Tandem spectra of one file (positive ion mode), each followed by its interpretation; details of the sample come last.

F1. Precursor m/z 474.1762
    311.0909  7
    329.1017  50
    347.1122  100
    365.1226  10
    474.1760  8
Level 4: C24H28NO9+. RT = 111 s.
Annotated peaks: 311.0909 C18H15O5+ (C6H13NO4 lost); 329.1017 C18H17O6+ (C6H11NO3 lost); 347.1122 C18H19O7+ (C6H9NO2 lost); 365.1226 C18H21O8+ (C6H7NO lost); 474.1760 C24H28NO9+ (precursor)

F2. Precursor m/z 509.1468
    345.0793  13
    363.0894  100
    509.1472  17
C18H30NaO15+; most likely C18H30O15 as [M+Na]+. No structure assigned. Class: Organooxygen compounds. Confidence 0.99. RT = 112 s.
Annotated peaks: 345.0793 C12H18NaO10+ (C6H12O5 lost); 363.0894 C12H20NaO11+ (C6H10O4 lost); 509.1472 C18H30NaO15+ (precursor)

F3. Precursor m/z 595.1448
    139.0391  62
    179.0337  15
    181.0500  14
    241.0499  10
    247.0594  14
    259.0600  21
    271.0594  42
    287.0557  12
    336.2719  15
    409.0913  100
Composition C30H27O13+; not identified further. Confidence 0.97. RT = 213 s.
Annotated peaks: 139.0391 C7H7O3+; 179.0337 C9H7O4+; 181.0500 C9H9O4+; 241.0499 C14H9O4+; 259.0600 C14H11O5+; 287.0557 C15H11O6+; 409.0913 C22H17O8+ (C8H10O5 lost)
Ranked candidates for C30H26O13 [M+H]+: Oc1ccc2c(c1)OC(c1cc(O)c(O)c(O)c1)C(O)C2c1c(O)cc2c(c1O)CC(O)C(c1cc(O)c(O)c(O)c1)O2 (7%); Oc1cc(O)c2c(c1)OC(c1cc(O)c(Oc3cc(O)c4c(c3)OC(c3cc(O)c(O)c(O)c3)C(O)C4)c(O)c1)C(O)C2 (4%); something else (89%)

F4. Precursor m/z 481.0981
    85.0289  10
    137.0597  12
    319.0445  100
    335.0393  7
[M+H]+ of Myricetin-3-O-galactoside (C21H20O13); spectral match. O=c1c(OC2OC(CO)C(O)C(O)C2O)c(-c2cc(O)c(O)c(O)c2)oc2cc(O)cc(O)c12 Regioisomers cannot be ruled out by MS2. RT = 235 s.
Annotated peaks: 85.0289 C4H5O2+; 319.0445 C15H11O8+ (C6H10O5 lost)

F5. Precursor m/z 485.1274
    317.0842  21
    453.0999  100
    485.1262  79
C19H26NaO13+; most likely C19H26O13 as [M+Na]+. No structure assigned. Confidence 0.96. RT = 239 s.
Annotated peaks: 317.0842 C11H18NaO9+ (C8H8O4 lost); 453.0999 C18H22NaO12+ (CH4O lost); 485.1262 C19H26NaO13+ (precursor)

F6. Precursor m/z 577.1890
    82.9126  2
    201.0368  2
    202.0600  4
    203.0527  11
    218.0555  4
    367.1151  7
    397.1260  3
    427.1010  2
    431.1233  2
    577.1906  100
Composition C26H34NaO13+; not identified further. Confidence 0.95. RT = 253 s.
Annotated peaks: 201.0368 C6H10NaO6+; 202.0600 C10H11NaO3+•; 203.0527 C6H12NaO6+; 218.0555 C10H11NaO4+•; 367.1151 C19H20NaO6+; 397.1260 C20H22NaO7+ (C6H12O6 lost); 427.1010 C20H20NaO9+ (C6H14O4 lost); 577.1906 C26H34NaO13+ (precursor)

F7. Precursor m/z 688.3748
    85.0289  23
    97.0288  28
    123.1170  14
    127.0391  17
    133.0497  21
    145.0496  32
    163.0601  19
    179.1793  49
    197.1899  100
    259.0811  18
C30H58NO16+; most likely C30H54O16 as [M+NH4]+. No structure assigned. Confidence 0.97. RT = 255 s.
Annotated peaks: 85.0289 C4H5O2+; 97.0288 C5H5O2+; 123.1170 C9H15+; 127.0391 C6H7O3+; 133.0497 C5H9O4+; 145.0496 C6H9O4+; 163.0601 C6H11O5+; 179.1793 C13H23+; 197.1899 C13H25O+; 259.0811 C11H15O7+

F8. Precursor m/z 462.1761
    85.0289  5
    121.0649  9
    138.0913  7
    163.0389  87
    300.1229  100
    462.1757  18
C23H28NO9+; most likely C23H27NO9 as [M+H]+. No structure assigned. Confidence 0.99. RT = 270 s.
Annotated peaks: 85.0289 C4H5O2+; 121.0649 C8H9O+; 138.0913 C8H12NO+; 163.0389 C9H7O3+; 300.1229 C17H18NO4+ (C6H10O5 lost); 462.1757 C23H28NO9+ (precursor)
Ranked candidates for C23H27NO9 [M+H]+: O=C(C=Cc1ccc(O)c(O)c1)NCCc1ccc(OC2OC(CO)C(O)C(O)C2O)cc1 (in silico) (9%); O=C(C=Cc1ccc(O)c(OC2OC(CO)C(O)C(O)C2O)c1)NCCc1ccc(O)cc1 (in silico) (8%); something else (83%)

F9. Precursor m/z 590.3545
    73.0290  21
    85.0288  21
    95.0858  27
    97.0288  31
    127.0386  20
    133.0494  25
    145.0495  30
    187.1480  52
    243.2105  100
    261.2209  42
C29H52NO11+; most likely C29H48O11 as [M+NH4]+. No structure assigned. Confidence 0.97. RT = 345 s.
Annotated peaks: 73.0290 C3H5O2+; 85.0288 C4H5O2+; 95.0858 C7H11+; 97.0288 C5H5O2+; 127.0386 C6H7O3+; 133.0494 C5H9O4+; 145.0495 C6H9O4+; 187.1480 C14H19+; 243.2105 C18H27+; 261.2209 C18H29O+

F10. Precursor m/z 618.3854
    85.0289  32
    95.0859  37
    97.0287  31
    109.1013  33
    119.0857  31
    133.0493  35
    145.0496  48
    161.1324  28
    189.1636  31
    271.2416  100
C31H56NO11+; most likely C31H52O11 as [M+NH4]+. No structure assigned. Confidence 0.96. RT = 360 s.
Annotated peaks: 85.0289 C4H5O2+; 95.0859 C7H11+; 97.0287 C5H5O2+; 109.1013 C8H13+; 119.0857 C9H11+; 133.0493 C5H9O4+; 145.0496 C6H9O4+; 161.1324 C12H17+; 189.1636 C14H21+; 271.2416 C20H31+

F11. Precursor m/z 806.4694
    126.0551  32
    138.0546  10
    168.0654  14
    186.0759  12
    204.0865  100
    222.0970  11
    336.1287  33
Composition C43H68NO13+; not identified further. Confidence 0.96. RT = 360 s.
Annotated peaks: 126.0551 C6H8NO2+; 138.0546 C7H8NO2+; 168.0654 C8H10NO3+; 186.0759 C8H12NO4+; 204.0865 C8H14NO5+; 222.0970 C8H16NO6+; 336.1287 C13H22NO9+

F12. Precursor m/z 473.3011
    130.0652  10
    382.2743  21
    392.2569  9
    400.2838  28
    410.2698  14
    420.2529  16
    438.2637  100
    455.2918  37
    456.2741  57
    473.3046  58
Ion formula probably C27H41N2O5+. Confidence 0.89. RT = 363 s.
Annotated peaks: 130.0652 C9H8N+; 382.2743 C25H36NO2+ (C2H5NO3 lost); 400.2838 C25H38NO3+ (C2H3NO2 lost); 410.2698 C26H36NO3+ (CH5NO2 lost); 420.2529 C27H34NO3+ (2 H2O + NH3 lost); 438.2637 C27H36NO4+ (H2O + NH3 lost); 455.2918 C27H39N2O4+ (H2O lost); 456.2741 C27H38NO5+ (NH3 lost); 473.3046 C27H41N2O5+ (precursor)

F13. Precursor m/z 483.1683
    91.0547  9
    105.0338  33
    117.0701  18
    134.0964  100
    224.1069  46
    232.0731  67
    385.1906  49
C25H28N2O6P+; most likely C25H27N2O6P as [M+H]+. No structure assigned. Class: Carboxylic acids and derivatives. Confidence 0.96. RT = 363 s.
Annotated peaks: 91.0547 C7H7+; 105.0338 C7H5O+; 117.0701 C9H9+; 134.0964 C9H12N+; 224.1069 C15H14NO+; 232.0731 C9H15NO4P+; 385.1906 C25H25N2O2+ (H3PO4 lost)
Ranked candidates for C25H27N2O6P [M+H]+: O=C(NC(Cc1ccccc1)C(=O)NC(COP(=O)(O)O)Cc1ccccc1)c1ccccc1 (in silico) (23%); something else (77%)

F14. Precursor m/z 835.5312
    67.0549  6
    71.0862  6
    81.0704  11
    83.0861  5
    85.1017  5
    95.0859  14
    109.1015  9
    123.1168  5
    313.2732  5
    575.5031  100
C43H80O13P+; most likely C43H79O13P as [M+H]+. No structure assigned. Confidence 0.99. RT = 451 s.
Annotated peaks: 67.0549 C5H7+; 71.0862 C5H11+; 81.0704 C6H9+; 83.0861 C6H11+; 85.1017 C6H13+; 95.0859 C7H11+; 109.1015 C8H13+; 123.1168 C9H15+; 313.2732 C19H37O3+; 575.5031 C37H67O4+

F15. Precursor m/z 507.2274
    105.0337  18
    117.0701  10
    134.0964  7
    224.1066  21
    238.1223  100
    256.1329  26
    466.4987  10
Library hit: Asperphenamate; C32H30N2O4; [M+H]+; O=C(NC(COC(=O)C(Cc1ccccc1)NC(=O)c1ccccc1)Cc1ccccc1)c1ccccc1. RT = 469 s.
Annotated peaks: 105.0337 C7H5O+ benzoyl; 117.0701 C9H9+; 134.0964 C9H12N+; 224.1066 C15H14NO+ (*C(Cc1ccccc1)NC(=O)c1ccccc1); 238.1223 C16H16NO+ (*CC(Cc1ccccc1)NC(=O)c1ccccc1); 256.1329 C16H18NO2+

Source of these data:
Sample origin: Pithecellobium unguis-cati
Acquired on: Orbitrap Fusion
Study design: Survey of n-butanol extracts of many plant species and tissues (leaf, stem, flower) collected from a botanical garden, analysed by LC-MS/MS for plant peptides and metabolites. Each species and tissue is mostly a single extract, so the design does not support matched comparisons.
Setting: botanical garden, adult live plants
Data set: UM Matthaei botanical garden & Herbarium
